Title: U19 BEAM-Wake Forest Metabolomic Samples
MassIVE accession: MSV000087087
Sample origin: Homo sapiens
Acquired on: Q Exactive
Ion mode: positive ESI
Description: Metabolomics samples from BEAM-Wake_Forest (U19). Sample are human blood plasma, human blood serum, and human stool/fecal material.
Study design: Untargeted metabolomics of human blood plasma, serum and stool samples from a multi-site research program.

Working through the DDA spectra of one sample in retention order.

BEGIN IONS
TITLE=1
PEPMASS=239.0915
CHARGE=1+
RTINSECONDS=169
133.065 2
147.081 3
149.096 2
165.055 5 C9H9O3+
175.076 3
177.091 2
179.070 97 C10H11O3+
180.074 12
193.086 100 C11H13O3+
194.090 13
203.071 2
221.081 13 C12H13O4+
222.084 2
239.091 33 precursor
END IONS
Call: Ion formula C12H15O5+; adduct and structure open. (p = 1.00)

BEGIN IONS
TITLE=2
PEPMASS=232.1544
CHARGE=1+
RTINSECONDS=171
91.054 10 C7H7+
97.101 24 C7H13+
101.023 22 C4H5O3+
119.086 100 C9H11+
120.089 7
133.102 7 C10H13+
137.096 79 C9H13O+
147.081 26 C10H11O+
151.112 13 C10H15O+
165.091 78 C10H13O2+
179.107 12 C11H15O2+
197.118 36 C11H17O3+
201.113 8 C10H17O4+
211.018 9
END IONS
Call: Ion formula C11H22NO4+; adduct and structure open. (p = 1.00)

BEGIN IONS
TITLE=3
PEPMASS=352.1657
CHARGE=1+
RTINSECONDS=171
91.889 1
120.081 100 C8H10N+ phenylalanine immonium
121.084 6
130.066 2 C9H8N+ indolylmethyl (quinolinium)
132.081 1
146.060 5 C9H8NO+
159.092 3 C10H11N2+ tryptophan immonium
175.087 5 C10H11N2O+
188.071 56 C11H10NO2+ (piece *C(Cc1c[nH]c2ccccc12)C(=O)O)
189.075 5
205.098 34 C11H13N2O2+ (piece *NC(Cc1c[nH]c2ccccc12)C(=O)O)
206.101 5
352.165 8 precursor
END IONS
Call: H-phe-trp-oh, C20H21N3O3, [M+H]+, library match (level 2). SMILES NC(Cc1ccccc1)C(=O)NC(Cc1c[nH]c2ccccc12)C(=O)O. (Organic acids and derivatives > Carboxylic acids and derivatives)

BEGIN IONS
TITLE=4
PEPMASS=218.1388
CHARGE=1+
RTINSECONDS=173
83.049 16 C5H7O+
111.044 64 C6H7O2+
115.076 48 C6H11O2+
119.086 19 C9H11+
123.081 31 C8H11O+
129.055 19 C6H9O3+
137.097 31 C9H13O+
143.071 25 C7H11O3+
151.076 71 C9H11O2+
176.972 42
177.091 25
183.102 28 C10H15O3+
200.129 16 C10H18NO3+
201.113 100 C10H17O4+
END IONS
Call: Ion formula C10H20NO4+; adduct and structure open. (p = 1.00)

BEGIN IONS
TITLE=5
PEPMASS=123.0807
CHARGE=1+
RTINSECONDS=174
56.965 28
70.013 44
79.018 100 C5H3O+
79.054 29 C6H7+
81.070 6 C6H9+
83.061 6
84.045 7
88.023 32
95.049 6 C6H7O+
95.086 7 C7H11+
96.044 7
100.024 9
112.040 8
123.081 83 precursor
END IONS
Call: Ion C8H11O+, likely [M+H]+ of C8H10O; structure open. (p = 0.97)

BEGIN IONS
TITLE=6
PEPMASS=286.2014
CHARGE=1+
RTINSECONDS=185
55.055 2
60.081 11 C3H10N+
85.029 100 C4H5O2+
86.032 5
97.101 5 C7H13+
125.096 2
144.102 2
227.128 9 C12H19O4+
228.131 1
286.201 34 precursor
END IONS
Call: Ion formula C15H28NO4+; adduct and structure open. Class: Fatty Acyls. (p = 1.00)

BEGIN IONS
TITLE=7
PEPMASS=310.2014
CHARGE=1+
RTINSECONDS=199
60.081 7 C3H10N+
81.070 5 C6H9+
85.029 100 C4H5O2+
86.032 5
93.070 5 C7H9+
105.070 5 C8H9+
108.045 5 C6H6NO+
121.101 8 C9H13+
131.086 5 C10H11+
156.012 8
156.077 10
157.050 6 C7H9O4+
251.128 6 C14H19O4+
310.201 26 precursor
END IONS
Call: acylcarnitine; CAR 10:3; C17H27NO4; [M+H]+.

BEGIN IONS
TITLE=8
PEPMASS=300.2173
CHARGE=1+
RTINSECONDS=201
60.081 11 C3H10N+
69.070 13 C5H9+
85.029 100 C4H5O2+
86.032 6
89.060 7
97.065 6 C6H9O+
111.117 12 C8H15+
139.112 19 C9H15O+
151.076 7 C9H11O2+
237.149 12 C14H21O3+
241.143 16 C13H21O4+
249.148 8
261.042 29
300.217 49 precursor
END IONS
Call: CAR 9:1, C16H29NO4, [M+H]+; acylcarnitine by its class-specific fragments.

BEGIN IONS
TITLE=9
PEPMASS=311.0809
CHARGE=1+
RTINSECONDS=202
85.028 4
92.049 19 C6H6N+
108.044 31 C6H6NO+
154.061 3 C6H8N3O2+
155.069 5
156.012 64 C6H6NO2S+
156.077 71 C6H10N3O2+
157.015 4
157.080 4
218.023 12 C6H8N3O4S+
230.080 3
245.103 17 C12H13N4O2+
246.107 3
311.081 100 precursor
END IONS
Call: Level 2: Sulfadimethoxine | C12H14N4O4S | [M+H]+ | c1(OC)cc(NS(=O)(=O)c2ccc(N)cc2)nc(OC)n1 Ambiguous: Sulfadoxine (COc1ncnc(NS(=O)(=O)c2ccc(N)cc2)c1OC) fits too. Compound class: Benzenoids > Benzene and substituted derivatives.

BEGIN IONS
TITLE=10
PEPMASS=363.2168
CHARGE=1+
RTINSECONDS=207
97.065 24 C6H9O+
109.065 11 C7H9O+
121.065 93 C8H9O+
123.081 14 C8H11O+
135.081 12 C9H11O+
145.101 11 C11H13+
147.117 10 C11H15+
267.174 20 C19H23O+
269.190 11 C19H25O+
297.185 13 C20H25O2+
309.185 22 C21H25O2+
327.196 32 C21H27O3+
345.206 10 C21H29O4+
363.217 100 precursor
END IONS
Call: [M+H]+ of Hydrocortisone (C21H30O5); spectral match. CC12CCC(=O)C=C1CCC1C2C(O)CC2(C)C1CCC2(O)C(=O)CO. Compound class: Lipids and lipid-like molecules > Steroids and steroid derivatives.

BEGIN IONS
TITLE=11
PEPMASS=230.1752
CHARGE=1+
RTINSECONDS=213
55.055 12 C4H7+
83.086 17 C6H11+
97.101 33 C7H13+
107.086 13 C8H11+
109.101 16 C8H13+
121.102 25 C9H13+
125.096 30 C8H13O+
137.097 34 C9H13O+
149.133 28 C11H17+
177.128 38 C12H17O+
195.139 100 C12H19O2+
196.142 16
212.165 14 C12H22NO2+
213.149 13 C12H21O3+
END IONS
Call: Ion formula C12H24NO3+; adduct and structure open. (p = 1.00)

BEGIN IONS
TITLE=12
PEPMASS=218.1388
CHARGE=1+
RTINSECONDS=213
69.070 14 C5H9+
82.945 4
87.044 43 C4H7O2+
115.039 100 C5H7O3+
116.042 7
123.081 4
128.951 11
133.050 15 C5H9O4+
151.076 4
176.972 24
183.102 5 C10H15O3+
194.983 4
200.129 5 C10H18NO3+
201.113 36 C10H17O4+
END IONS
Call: Ion formula C10H20NO4+; adduct and structure open. (p = 1.00)

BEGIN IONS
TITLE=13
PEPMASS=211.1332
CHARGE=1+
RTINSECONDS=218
67.055 23 C5H7+
81.070 58 C6H9+
91.054 29 C7H7+
95.086 32 C7H11+
105.070 31 C8H9+
113.060 59 C6H9O2+
119.086 35 C9H11+
121.101 29 C9H13+
123.117 30 C9H15+
147.117 100 C11H15+
151.112 38 C10H15O+
157.101 27 C12H13+
165.128 28 C11H17O+
175.112 23 C12H15O+
END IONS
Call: Ion formula C12H19O3+; adduct and structure open. (p = 1.00)

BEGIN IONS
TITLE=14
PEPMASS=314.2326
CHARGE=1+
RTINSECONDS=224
60.081 11 C3H10N+
69.070 5 C5H9+
83.086 3
85.029 100 C4H5O2+
86.032 4
97.065 2
125.097 2
135.117 2
144.102 2
153.128 4
157.050 3
255.113 6
255.159 12 C14H23O4+
314.233 41 precursor
END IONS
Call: Level 3: CAR 10:1 | C17H31NO4 | [M+H]+.

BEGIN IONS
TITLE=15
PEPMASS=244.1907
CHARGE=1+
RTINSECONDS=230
67.055 8 C5H7+
69.070 11 C5H9+
81.070 24 C6H9+
83.086 12 C6H11+
87.026 10
95.086 11 C7H11+
142.159 29 C9H20N+
163.148 14 C12H19+
180.175 26 C12H22N+
200.147 12
208.170 15 C13H22NO+
226.180 100 C13H24NO2+
227.184 14
229.126 36
END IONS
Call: Ion C13H26NO3+, likely [M+H]+ of C13H25NO3; structure open. Class: Fatty Acyls. (p = 0.94).
Possible structures for C13H25NO3 [M+H]+ (probability): 13-amino-13-oxotridecanoic acid, NC(=O)CCCCCCCCCCCC(=O)O (in silico): 21%; other: 79%

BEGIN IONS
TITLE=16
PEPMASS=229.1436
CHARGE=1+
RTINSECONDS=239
55.055 37 C4H7+
67.055 41 C5H7+
69.070 28 C5H9+
81.070 53 C6H9+
83.086 80 C6H11+
95.086 100 C7H11+
97.101 97 C7H13+
107.086 31 C8H11+
109.101 66 C8H13+
125.096 79 C8H13O+
133.102 28 C10H13+
175.148 65
189.113 29 C9H17O4+
229.144 66 precursor
END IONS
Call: Ion formula C12H21O4+; adduct and structure open. (p = 0.98).
Possible structures for C12H20O4 [M+H]+ (probability): 2-methyl-1,4-dioxacyclotridecane-5,13-dione, CC1COC(=O)CCCCCCCC(=O)O1: 11%; 1,5-dioxacyclotetradecane-6,14-dione, O=C1CCCCCCCC(=O)OCCCO1: 11%; other: 78%

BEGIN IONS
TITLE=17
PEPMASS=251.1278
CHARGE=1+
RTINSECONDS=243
69.034 3
101.060 1
121.029 10 C7H5O2+
149.060 100 C9H9O2+
150.063 10
177.091 1
205.123 90 C13H17O2+
206.126 13
233.117 78 C14H17O3+
234.121 13
END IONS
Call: Ion C14H19O4+, likely [M+H]+ of C14H18O4; structure open. Class: Organooxygen compounds. (p = 0.99).
Possible structures for C14H18O4 [M+H]+ (probability): 5-(4-ethoxyphenyl)-3-methyl-5-oxopentanoic acid, CCOc1ccc(C(=O)CC(C)CC(=O)O)cc1: 22%; 6-(4-ethoxyphenyl)-6-oxohexanoic acid, CCOc1ccc(C(=O)CCCCC(=O)O)cc1: 17%; other: 61%

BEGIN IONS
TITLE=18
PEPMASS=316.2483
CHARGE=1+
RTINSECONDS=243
60.081 12 C3H10N+
69.070 3
81.070 2 C6H9+
85.029 100 C4H5O2+
86.032 4
97.101 4
125.096 4
144.102 2 C7H14NO2+
155.143 4 C10H19O+
189.112 3
229.144 2
257.175 10 C14H25O4+
258.178 2
316.248 42 precursor
END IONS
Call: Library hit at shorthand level: CAR 10:0 | C17H33NO4 | [M+H]+. Compound class: acylcarnitine.

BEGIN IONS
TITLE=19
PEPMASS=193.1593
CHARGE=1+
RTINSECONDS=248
67.055 35 C5H7+
81.070 27 C6H9+
93.070 27 C7H9+
95.086 39 C7H11+
109.101 32 C8H13+
119.086 36 C9H11+
130.017 39
133.102 29 C10H13+
135.044 52
135.117 27 C10H15+
147.117 28 C11H15+
149.133 26 C11H17+
175.148 93 C13H19+
193.159 100 precursor
END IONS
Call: Ion formula C13H21O+; adduct and structure open. Possibly formed in the source. (p = 0.98)

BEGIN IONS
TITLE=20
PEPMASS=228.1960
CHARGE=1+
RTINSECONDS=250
55.055 20 C4H7+
67.055 29 C5H7+
69.070 24 C5H9+
81.070 44 C6H9+
83.086 41 C6H11+
93.070 12 C7H9+
95.086 100 C7H11+
97.101 28 C7H13+
109.101 63 C8H13+
119.086 18 C9H11+
133.102 22 C10H13+
147.117 12 C11H15+
175.148 63 C13H19+
193.159 25 C13H21O+
END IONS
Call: Ion formula C13H26NO2+; adduct and structure open. Class: Fatty Acyls. (p = 1.00)
